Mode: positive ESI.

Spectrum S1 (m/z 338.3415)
10-50% | 97.101 [C7H13+] 81.070 [C6H9+] 95.086 [C7H11+] 67.054 [C5H7+] 135.117 [C10H15+]
above 50% of base peak | 338.339 [C22H44NO+ (precursor)] 69.070 [C5H9+] 55.055 [C4H7+] 57.070 [C4H9+] 83.086 [C6H11+]
ID: Lipid FA 22:1 amide (C22H43NO, [M+H]+), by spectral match. It comes off at 3.7 min.

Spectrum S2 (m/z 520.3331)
below 10% | 87.044 [C4H7O2+] 107.071
10-50% | 177.112 [C8H17O4+ from *CCOCCOCCOCCO]
above 50% of base peak | 89.060 [C4H9O2+ from *CCOCCO] 133.086 [C6H13O3+ from *CCOCCOCCO]
ID: [M+NH4]+, C22H46O12, OCCOCCOCCOCCOCCOCCOCCOCCOCCOCCOCCO, undecaethylene glycol [level 2]. It comes off at 4.0 min.

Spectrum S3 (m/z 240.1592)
below 10% | 115.054 [C9H7+ loss of C4H15NO3] 131.085 [C10H11+ loss of C3H11NO3] 240.162 [C13H22NO3+ (precursor)]
10-50% | 163.075 [C10H11O2+ from *Cc1ccc(C(C)C(=O)O)cc1] 159.117 [C12H15+ loss of CH7NO3] 91.054 [C7H7+ benzyl/tropylium] 119.086 [C9H11+ loss of C4H11NO3]
above 50% of base peak | 205.121 107.049 [C7H7O+ loss of C6H15NO2] 117.070 [C9H9+ loss of C4H13NO3]
ID: Neutral formula C13H18O3 ([M+NH4]+); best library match 2-Hydroxyibuprofen, SMILES CC(C(=O)O)c1ccc(CC(C)(C)O)cc1. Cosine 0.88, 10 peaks. It comes off at 4.9 min.

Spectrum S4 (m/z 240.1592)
below 10% | 131.086 [C10H11+ loss of C3H11NO3]
10-50% | 163.075 [C10H11O2+ from *Cc1ccc(C(C)C(=O)O)cc1] 91.054 [C7H7+ benzyl/tropylium] 159.117 [C12H15+ loss of CH7NO3] 105.070 119.085 [C9H11+ loss of C4H11NO3] 115.054 [C9H7+ loss of C4H15NO3]
above 50% of base peak | 205.124 107.049 [C7H7O+ loss of C6H15NO2] 117.070 [C9H9+ loss of C4H13NO3]
ID: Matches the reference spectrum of 2-Hydroxyibuprofen. Formula C13H18O3, ion [M+NH4]+, structure CC(C(=O)O)c1ccc(CC(C)(C)O)cc1. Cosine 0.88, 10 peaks. It comes off at 5.4 min.

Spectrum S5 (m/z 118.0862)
below 10% | 56.050 [C3H6N+ loss of C2H6O2] 80.049 53.976 54.970
10-50% | 82.065 [C5H8N+ loss of 2 H2O] 55.054 [C4H7+ loss of CH5NO2] 58.065 [C3H8N+ loss of C2H4O2] 72.081 [C4H10N+ loss of CH2O2]
above 50% of base peak | 118.086 [C5H12NO2+ (precursor)] 100.075 [C5H10NO+ loss of H2O]
ID: [M+H]+ of C5H11NO2. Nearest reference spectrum 5-aminopentanoate, NCCCCC(=O)O; the fit is partial, so an isomer is as likely. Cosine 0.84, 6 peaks. It comes off at 15.1 min.

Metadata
Organism: Homo sapiens
Acquired on: Q Exactive
Study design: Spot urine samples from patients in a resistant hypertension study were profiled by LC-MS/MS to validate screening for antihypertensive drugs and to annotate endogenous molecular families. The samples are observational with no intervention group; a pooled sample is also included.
Smoking: Smoker
Clinical group: resistant hypertension patients
Material: urine
Method: pHILIC, Q Exactive, positive mode MS/MS
Extract: chloroform/methanol/water (1:3:1)
Title: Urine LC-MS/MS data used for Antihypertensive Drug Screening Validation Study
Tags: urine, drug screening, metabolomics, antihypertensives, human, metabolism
